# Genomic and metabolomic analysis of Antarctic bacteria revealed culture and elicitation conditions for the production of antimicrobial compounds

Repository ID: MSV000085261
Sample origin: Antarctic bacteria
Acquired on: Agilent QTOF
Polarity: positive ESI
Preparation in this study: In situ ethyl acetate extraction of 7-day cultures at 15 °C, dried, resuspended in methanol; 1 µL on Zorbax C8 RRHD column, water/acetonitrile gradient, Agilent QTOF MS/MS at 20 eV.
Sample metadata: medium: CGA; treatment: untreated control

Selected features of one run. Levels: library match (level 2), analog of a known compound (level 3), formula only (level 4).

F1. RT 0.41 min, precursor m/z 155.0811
55.053 <32>[C4H7+ (C3H4N2O2 lost)] 57.046 <9>[C2H5N2+ (C5H6O2 lost)] 58.027 <10>[C2H4NO+ (C5H7NO lost)] 68.049 <24>[C4H6N+ (C3H5NO2 lost)] 70.064 <100>[C4H8N+ (C3H3NO2 lost)] 71.068 <32> 72.936 <6> 82.064 <10>[C5H8N+ (C2H3NO2 lost)] 85.037 <6> 110.084 <6>
Interpretation: Ion C7H11N2O2+, likely [M+H]+ of C7H10N2O2; structure open. Estimated probability 0.97.
Structure candidates for C7H10N2O2 [M+H]+, most likely first: 37% Cyclo-prolylglycine, O=C1NCC(=O)N2CCCC12; 15% 3-prop-2-enylpiperazine-2,5-dione, C=CCC1NC(=O)CNC1=O; 6% 3-propan-2-ylidenepiperazine-2,5-dione, CC(C)=C1NC(=O)CNC1=O; 3% 6,7,8,8a-tetrahydro-4H-pyrrolo[1,2-a]pyrazine-1,3-dione, O=C1CN2CCCC2C(=O)N1; 39% not listed

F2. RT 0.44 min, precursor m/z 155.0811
53.039 <11>[C4H5+ (C3H6N2O2 lost)] 55.039 <23> 56.050 <9>[C3H6N+ (C4H5NO2 lost)] 57.056 <22> 70.066 <100>[C4H8N+ (C3H3NO2 lost)] 70.958 <7> 82.068 <46> 84.080 <15>[C5H10N+ (C2HNO2 lost)] 95.060 <9>[C5H7N2+ (C2H4O2 lost)] 96.054 <5>
Interpretation: Ion C7H11N2O2+, likely [M+H]+ of C7H10N2O2; structure open. Likely class: Carboxylic acids and derivatives. Estimated probability 0.94.
Structure candidates for C7H10N2O2 [M+H]+, most likely first: 36% Cyclo-prolylglycine, O=C1NCC(=O)N2CCCC12; 15% 3-prop-2-enylpiperazine-2,5-dione, C=CCC1NC(=O)CNC1=O; 6% 3-propan-2-ylidenepiperazine-2,5-dione, CC(C)=C1NC(=O)CNC1=O; 3% 6,7,8,8a-tetrahydro-4H-pyrrolo[1,2-a]pyrazine-1,3-dione, O=C1CN2CCCC2C(=O)N1; 40% not listed

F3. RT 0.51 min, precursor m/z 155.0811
58.026 <9> 68.050 <9>[C4H6N+ (C3H5NO2 lost)] 70.066 <100>[C4H8N+ (C3H3NO2 lost)] 71.069 <14> 76.019 <5> 77.037 <18>[C6H5+ (CH6N2O2 lost)] 82.040 <9> 82.063 <8> 83.067 <12> 128.069 <10>[C6H10NO2+ (HCN lost)]
Interpretation: Ion C7H11N2O2+, likely [M+H]+ of C7H10N2O2; structure open. Likely class: Carboxylic acids and derivatives. Estimated probability 0.95.
Structure candidates for C7H10N2O2 [M+H]+, most likely first: 37% Cyclo-prolylglycine, O=C1NCC(=O)N2CCCC12; 15% 3-prop-2-enylpiperazine-2,5-dione, C=CCC1NC(=O)CNC1=O; 6% 3-propan-2-ylidenepiperazine-2,5-dione, CC(C)=C1NC(=O)CNC1=O; 3% 6,7,8,8a-tetrahydro-4H-pyrrolo[1,2-a]pyrazine-1,3-dione, O=C1CN2CCCC2C(=O)N1; 39% not listed

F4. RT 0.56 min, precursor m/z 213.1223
55.054 <42>[C4H7+ (C6H10N2O3 lost)] 56.049 <18>[C3H6N+ (C7H11NO3 lost)] 57.068 <18>[C4H9+ (C6H8N2O3 lost)] 58.063 <18>[C3H8N+ (C7H9NO3 lost)] 68.048 <71>[C4H6N+ (C6H11NO3 lost)] 69.054 <26> 72.081 <57>[C4H10N+ (C6H7NO3 lost)] 86.059 <100>[C4H8NO+ (C6H9NO2 lost)] 98.044 <36> 100.073 <28>
Interpretation: Ion C10H17N2O3+, likely [M+H]+ of C10H16N2O3; structure open. Likely class: Carboxylic acids and derivatives. Estimated probability 0.95.
Structure candidates for C10H16N2O3 [M+H]+, most likely first: 49% CC(C)C1NC(=O)C2CC(O)CN2C1=O; 10% CC(C)C1NC(=O)C2C(O)CCN2C1=O; 41% not listed

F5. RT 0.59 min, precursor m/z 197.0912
56.012 <6>[C2H2NO+ (C7H11NO2 lost)] 56.048 <18>[C3H6N+ (C6H7NO3 lost)] 56.963 <5> 58.064 <16>[C3H8N+ (C6H5NO3 lost)] 68.049 <51>[C4H6N+ (C5H7NO3 lost)] 69.052 <6> 84.043 <21>[C4H6NO+ (C5H7NO2 lost)] 86.060 <100>[C4H8NO+ (C5H5NO2 lost)] 87.064 <11> 141.064 <25>[C6H9N2O2+ (C3H4O lost)]
Interpretation: Ion C9H13N2O3+, likely [M+H]+ of C9H12N2O3; structure open. Estimated probability 0.89.
Structure candidates for C9H12N2O3 [M+H]+, most likely first: 4% C=CCN1C(=O)N2CCCC2(O)C1=O; 3% C=CCN1C(=O)C2CC(O)CN2C1=O (in silico); 3% C=CC1NC(=O)C2CC(O)CN2C1=O (in silico); 3% O=C1C2CC(O)CN2C(=O)N1C1CC1 (in silico); 87% not listed

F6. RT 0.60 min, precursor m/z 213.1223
55.054 <92>[C4H7+ (C6H10N2O3 lost)] 56.049 <24>[C3H6N+ (C7H11NO3 lost)] 58.065 <65>[C3H8N+ (C7H9NO3 lost)] 68.049 <73>[C4H6N+ (C6H11NO3 lost)] 70.063 <32> 72.080 <100>[C4H10N+ (C6H7NO3 lost)] 84.042 <41> 86.060 <89>[C4H8NO+ (C6H9NO2 lost)] 100.074 <32>[C5H10NO+ (C5H7NO2 lost)] 170.065 <25>
Interpretation: Ion C10H17N2O3+, likely [M+H]+ of C10H16N2O3; structure open. Likely class: Carboxylic acids and derivatives. Estimated probability 0.92.
Structure candidates for C10H16N2O3 [M+H]+, most likely first: 49% CC(C)C1NC(=O)C2CC(O)CN2C1=O; 10% CC(C)C1NC(=O)C2C(O)CCN2C1=O; 41% not listed

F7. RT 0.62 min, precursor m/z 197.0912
68.051 <5>[C4H6N+ (C5H7NO3 lost)] 84.046 <13> 86.060 <30>[C4H8NO+ (C5H5NO2 lost)] 114.050 <8> 114.074 <4> 141.065 <53>[C6H9N2O2+ (C3H4O lost)] 142.068 <5> 169.097 <18>[C8H13N2O2+ (CO lost)] 170.099 <5> 197.091 <100>[C9H13N2O3+ precursor]
Interpretation: Composition C9H13N2O3+; not identified further. Estimated probability 0.99.
Structure candidates, most likely first: 11% CC=C1NC(=O)C2CC(O)CN2C1=O as [M+H]+ (in silico); 5% O=C1NC(CCO)C(=O)N2CC(O)CC12 as [M+H-H2O]+; 84% not listed

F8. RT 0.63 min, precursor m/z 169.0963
57.033 <6>[C3H5O+ (C5H8N2O lost)] 58.063 <9>[C3H8N+ (C5H5NO2 lost)] 68.049 <19>[C4H6N+ (C4H7NO2 lost)] 70.065 <100>[C4H8N+ (C4H5NO2 lost)] 71.069 <12> 72.044 <26>[C3H6NO+ (C5H7NO lost)] 82.066 <8>[C5H8N+ (C3H5NO2 lost)] 84.077 <8> 86.060 <11>[C4H8NO+ (C4H5NO lost)] 96.080 <11>[C6H10N+ (C2H3NO2 lost)]
Interpretation: Tentative composition C8H13N2O2+. Estimated probability 0.77.

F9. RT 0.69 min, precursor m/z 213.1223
55.055 <35>[C4H7+ (C6H10N2O3 lost)] 56.051 <14>[C3H6N+ (C7H11NO3 lost)] 58.066 <11>[C3H8N+ (C7H9NO3 lost)] 68.050 <100>[C4H6N+ (C6H11NO3 lost)] 69.056 <12> 71.037 <12> 72.080 <59>[C4H10N+ (C6H7NO3 lost)] 73.082 <14> 81.050 <13> 86.060 <60>[C4H8NO+ (C6H9NO2 lost)]
Interpretation: Ion C10H17N2O3+, likely [M+H]+ of C10H16N2O3; structure open. Likely class: Carboxylic acids and derivatives. Estimated probability 0.96.
Structure candidates for C10H16N2O3 [M+H]+, most likely first: 49% CC(C)C1NC(=O)C2CC(O)CN2C1=O; 10% CC(C)C1NC(=O)C2C(O)CCN2C1=O; 41% not listed

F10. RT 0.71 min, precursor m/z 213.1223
55.055 <39>[C4H7+ (C6H10N2O3 lost)] 57.072 <15> 58.064 <14>[C3H8N+ (C7H9NO3 lost)] 68.049 <82>[C4H6N+ (C6H11NO3 lost)] 69.055 <23> 71.036 <9> 72.081 <60>[C4H10N+ (C6H7NO3 lost)] 86.060 <100>[C4H8NO+ (C6H9NO2 lost)] 114.054 <10>[C5H8NO2+ (C5H9NO lost)] 169.059 <15>[C7H9N2O3+ (C3H8 lost)]
Interpretation: Ion C10H17N2O3+, likely [M+H]+ of C10H16N2O3; structure open. Likely class: Carboxylic acids and derivatives. Estimated probability 0.96.
Structure candidates for C10H16N2O3 [M+H]+, most likely first: 49% CC(C)C1NC(=O)C2CC(O)CN2C1=O; 10% CC(C)C1NC(=O)C2C(O)CCN2C1=O; 41% not listed

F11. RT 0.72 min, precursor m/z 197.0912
56.965 <5> 68.051 <5>[C4H6N+ (C5H7NO3 lost)] 84.044 <7>[C4H6NO+ (C5H7NO2 lost)] 86.060 <28>[C4H8NO+ (C5H5NO2 lost)] 114.053 <4>[C5H8NO2+ (C4H5NO lost)] 141.065 <34>[C6H9N2O2+ (C3H4O lost)] 141.134 <4> 142.067 <8> 170.106 <5> 197.092 <100>[C9H13N2O3+ precursor]
Interpretation: Composition C9H13N2O3+; not identified further. Estimated probability 0.99.
Structure candidates, most likely first: 11% CC=C1NC(=O)C2CC(O)CN2C1=O as [M+H]+ (in silico); 5% O=C1NC(CCO)C(=O)N2CC(O)CC12 as [M+H-H2O]+; 84% not listed

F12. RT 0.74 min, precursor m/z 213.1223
55.055 <37>[C4H7+ (C6H10N2O3 lost)] 57.020 <20> 58.066 <30>[C3H8N+ (C7H9NO3 lost)] 68.050 <100>[C4H6N+ (C6H11NO3 lost)] 69.057 <17> 72.080 <35>[C4H10N+ (C6H7NO3 lost)] 86.059 <39>[C4H8NO+ (C6H9NO2 lost)] 98.048 <38> 98.098 <17>[C6H12N+ (C4H5NO3 lost)] 111.055 <18>[C5H7N2O+ (C5H10O2 lost)]
Interpretation: Ion C10H17N2O3+, likely [M+H]+ of C10H16N2O3; structure open. Likely class: Carboxylic acids and derivatives. Estimated probability 0.94.
Structure candidates for C10H16N2O3 [M+H]+, most likely first: 49% CC(C)C1NC(=O)C2CC(O)CN2C1=O; 10% CC(C)C1NC(=O)C2C(O)CCN2C1=O; 41% not listed

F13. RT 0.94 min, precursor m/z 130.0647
51.023 <44>[C4H3+ (C5H5N lost)] 58.065 <79> 65.036 <4> 77.038 <100>[C6H5+ (C3H3N lost)] 78.043 <6> 90.046 <5> 102.043 <11> 103.053 <6>[C8H7+ (HCN lost)] 117.055 <5> 128.048 <5>
Interpretation: Composition C9H8N+; not identified further. Estimated probability 1.00.

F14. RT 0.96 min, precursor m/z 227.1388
68.049 <14>[C4H6N+ (C7H13NO3 lost)] 72.045 <12>[C3H6NO+ (C8H13NO2 lost)] 86.060 <100>[C4H8NO+ (C7H11NO2 lost)] 86.096 <30>[C5H12N+ (C6H7NO3 lost)] 87.062 <7> 114.053 <8> 114.090 <16>[C6H12NO+ (C5H7NO2 lost)] 136.113 <17>[C9H14N+ (C2H5NO3 lost)] 199.145 <10>[C10H19N2O2+ (CO lost)] 227.138 <56>[C11H19N2O3+ precursor]
Interpretation: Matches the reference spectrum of cyclo(L-Leu-L-4-Hyp). Formula C11H18N2O3, ion [M+H]+, structure CC(C)CC1NC(=O)C2CC(O)CN2C1=O. A positional isomer or stereoisomer could give the same spectrum.

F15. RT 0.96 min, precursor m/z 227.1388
58.027 <6>[C2H4NO+ (C9H15NO2 lost)] 58.065 <29>[C3H8N+ (C8H11NO3 lost)] 68.050 <100>[C4H6N+ (C7H13NO3 lost)] 69.052 <7> 72.044 <32>[C3H6NO+ (C8H13NO2 lost)] 80.048 <7>[C5H6N+ (C6H13NO3 lost)] 84.042 <5> 86.059 <60>[C4H8NO+ (C7H11NO2 lost)] 92.047 <6> 136.111 <7>[C9H14N+ (C2H5NO3 lost)]
Interpretation: Level 3: C11H18N2O3 | [M+H]+ | cyclo(L-Leu-L-4-Hyp) or isomer | CC(C)CC1NC(=O)C2CC(O)CN2C1=O. Class: Organic acids and derivatives > Carboxylic acids and derivatives.

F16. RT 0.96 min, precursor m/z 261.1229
70.064 <30>[C4H8N+ (C10H9NO3 lost)] 71.069 <4> 80.050 <2> 107.048 <8>[C7H7O+ (C7H10N2O2 lost)] 108.049 <3> 136.076 <18>[C8H10NO+ (C6H7NO2 lost)] 155.081 <7>[C7H11N2O2+ (C7H6O lost)] 233.128 <5>[C13H17N2O2+ (CO lost)] 236.134 <2> 261.124 <100>[C14H17N2O3+ precursor]
Interpretation: Level 3: C14H16N2O3 | [M+H]+ | cyclo(tyrosyl-prolyl) or isomer | O=C1C(Cc2ccc(O)cc2)N=C(O)C2CCCN12

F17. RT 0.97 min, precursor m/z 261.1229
70.065 <76>[C4H8N+ (C10H9NO3 lost)] 71.069 <8> 77.037 <7>[C6H5+ (C8H12N2O3 lost)] 98.062 <18> 107.049 <100>[C7H7O+ (C7H10N2O2 lost)] 108.054 <10> 113.072 <8>[C5H9N2O+ (C9H8O2 lost)] 119.048 <12>[C8H7O+ (C6H10N2O2 lost)] 137.075 <8> 154.079 <9>
Interpretation: Formula C14H16N2O3, ion [M+H]+. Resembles cyclo(tyrosyl-prolyl) (O=C1C(Cc2ccc(O)cc2)N=C(O)C2CCCN12) but not peak for peak; possibly an isomer.

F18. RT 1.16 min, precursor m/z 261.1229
69.068 <15> 86.059 <68>[C4H8NO+ (C10H9NO2 lost)] 87.060 <12> 120.045 <15>[C7H6NO+ (C7H11NO2 lost)] 120.079 <100>[C8H10N+ (C6H7NO3 lost)] 121.080 <22> 156.989 <15> 170.064 <19> 205.974 <12> 261.122 <27>[C14H17N2O3+ precursor]
Interpretation: Ion C14H17N2O3+, likely [M+H]+ of C14H16N2O3; structure open. Likely class: Carboxylic acids and derivatives. Estimated probability 0.93.

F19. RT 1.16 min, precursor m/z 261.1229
68.047 <33> 86.059 <100>[C4H8NO+ (C10H9NO2 lost)] 87.095 <12> 91.054 <25>[C7H7+ (C7H10N2O3 lost)] 93.064 <10>[C2H9N2O2+ (C12H8O lost)] 103.050 <29>[C3H7N2O2+ (C11H10O lost)] 105.066 <26>[C3H9N2O2+ (C11H8O lost)] 107.047 <24> 112.039 <13>[C5H6NO2+ (C9H11NO lost)] 120.078 <76>
Interpretation: Composition C14H17N2O3+; not identified further. Likely class: Carboxylic acids and derivatives. Estimated probability 0.99.

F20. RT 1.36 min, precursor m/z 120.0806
51.021 <30>[C4H3+ (C4H7N lost)] 52.025 <5> 65.038 <25>[C5H5+ (C3H5N lost)] 67.030 <8> 74.920 <7> 77.011 <5> 77.037 <100>[C6H5+ (C2H5N lost)] 78.043 <3> 91.052 <24>[C7H7+ (CH3N lost)] 92.061 <6>
Interpretation: Composition C8H10N+; not identified further. Likely class: Benzene and substituted derivatives. Estimated probability 1.00.

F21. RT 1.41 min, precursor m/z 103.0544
50.014 <13> 51.022 <100>[C4H3+ (C4H4 lost)] 52.026 <3> 63.021 <4> 74.014 <4> 76.023 <3> 77.038 <16>[C6H5+ (C2H2 lost)] 79.042 <4>
Interpretation: Composition C8H7+; not identified further. Estimated probability 0.99.

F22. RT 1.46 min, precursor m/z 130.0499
51.023 <33>[C4H3+ (CH5NO3 lost)] 55.019 <27>[C3H3O+ (C2H5NO2 lost)] 56.050 <99>[C3H6N+ (C2H2O3 lost)] 58.065 <100>[C3H8N+ (C2O3 lost)] 59.071 <44> 76.021 <11> 77.039 <42> 78.038 <29> 84.046 <29> 91.053 <11>
Interpretation: Composition C5H8NO3+; not identified further. May be an in-source fragment. Estimated probability 0.96.

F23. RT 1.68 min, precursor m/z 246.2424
55.055 <3> 57.071 <65>[C4H9+ (C10H23NO2 lost)] 58.065 <9> 70.066 <100> 71.083 <9> 88.077 <21> 105.032 <8> 146.956 <8> 148.037 <3> 176.954 <7>
Interpretation: Composition C14H32NO2+; not identified further. Estimated probability 1.00.

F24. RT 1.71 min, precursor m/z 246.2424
57.071 <37>[C4H9+ (C10H23NO2 lost)] 58.067 <15> 70.066 <17>[C4H8N+ (C10H24O2 lost)] 88.077 <77>[C4H10NO+ (C10H22O lost)] 106.084 <19> 163.109 <31> 184.204 <62>[C12H26N+ (C2H6O2 lost)] 200.022 <13> 202.210 <18> 246.241 <100>[C14H32NO2+ precursor]
Interpretation: Ion C14H32NO2+, likely [M+H]+ of C14H31NO2; structure open. Estimated probability 0.92.
Structure candidates, most likely first: 31% 2-[decyl(2-hydroxyethyl)amino]ethanol, CCCCCCCCCCN(CCO)CCO as [M+H]+; 23% Myristic acid, CCCCCCCCCCCCCC(=O)O as [M+NH4]+; 46% not listed

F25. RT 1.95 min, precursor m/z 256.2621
56.047 <34> 57.069 <87>[C4H9+ (C12H25NO lost)] 58.063 <24> 70.065 <57>[C4H8N+ (C12H26O lost)] 88.076 <100>[C4H10NO+ (C12H24 lost)] 91.053 <16> 95.050 <19> 140.065 <25> 144.961 <36> 194.107 <17>
Interpretation: Ion C16H34NO+, likely [M+H]+ of C16H33NO; structure open. Estimated probability 0.92.
Structure candidates, most likely first: 11% 4-Dodecylmorpholine, CCCCCCCCCCCCN1CCOCC1 as [M+H]+; 5% Lauryldiethanolamine, CCCCCCCCCCCCN(CCO)CCO as [M+H-H2O]+; 84% not listed

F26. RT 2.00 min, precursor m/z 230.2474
56.050 <4> 57.069 <100>[C4H9+ (C10H23NO lost)] 67.053 <18>[C5H7+ (C9H25NO lost)] 130.027 <25>
Interpretation: Composition C14H32NO+; not identified further. Estimated probability 0.91.

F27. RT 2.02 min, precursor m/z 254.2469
56.049 <49>[C3H6N+ (C13H26O lost)] 57.058 <20> 57.070 <100>[C4H9+ (C12H23NO lost)] 58.064 <40>[C3H8N+ (C13H24O lost)] 70.063 <36> 71.085 <17>[C5H11+ (C11H21NO lost)] 85.099 <20> 86.061 <60>[C4H8NO+ (C12H24 lost)] 96.078 <18> 100.077 <56>[C5H10NO+ (C11H22 lost)]
Interpretation: Composition C16H32NO+; not identified further. Estimated probability 0.99.

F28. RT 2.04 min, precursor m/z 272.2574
58.064 <8>[C3H8N+] 86.058 <6>[C4H8NO+ (C12H26O lost)] 102.092 <3>[C5H12NO+ (C11H22O lost)] 129.051 <4> 146.104 <9> 212.239 <3> 228.980 <3> 254.249 <45>[C16H32NO+ (H2O lost)] 255.251 <6> 272.257 <100>[C16H34NO2+ precursor]
Interpretation: Ion C16H34NO2+, likely [M+H]+ of C16H33NO2; structure open. Estimated probability 0.91.

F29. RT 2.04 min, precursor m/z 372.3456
55.053 <8>[C4H7+] 95.084 <5>[C7H11+] 160.045 <4> 190.239 <4> 200.068 <5> 354.339 <43>[C22H44NO2+ (H2O lost)] 355.200 <4> 355.339 <15> 356.165 <4> 372.345 <100>[C22H46NO3+ precursor]
Interpretation: Composition C22H46NO3+; not identified further. Estimated probability 0.91.

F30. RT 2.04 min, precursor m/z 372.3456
55.054 <100>[C4H7+] 57.069 <76>[C4H9+] 58.066 <47>[C3H8N+] 67.054 <39>[C5H7+] 81.067 <33> 83.046 <35> 83.086 <52>[C6H11+] 88.076 <51>[C4H10NO+] 106.086 <31>[C4H12NO2+] 109.101 <65>[C8H13+]
Interpretation: Tentative composition C22H46NO3+. Estimated probability 0.83.
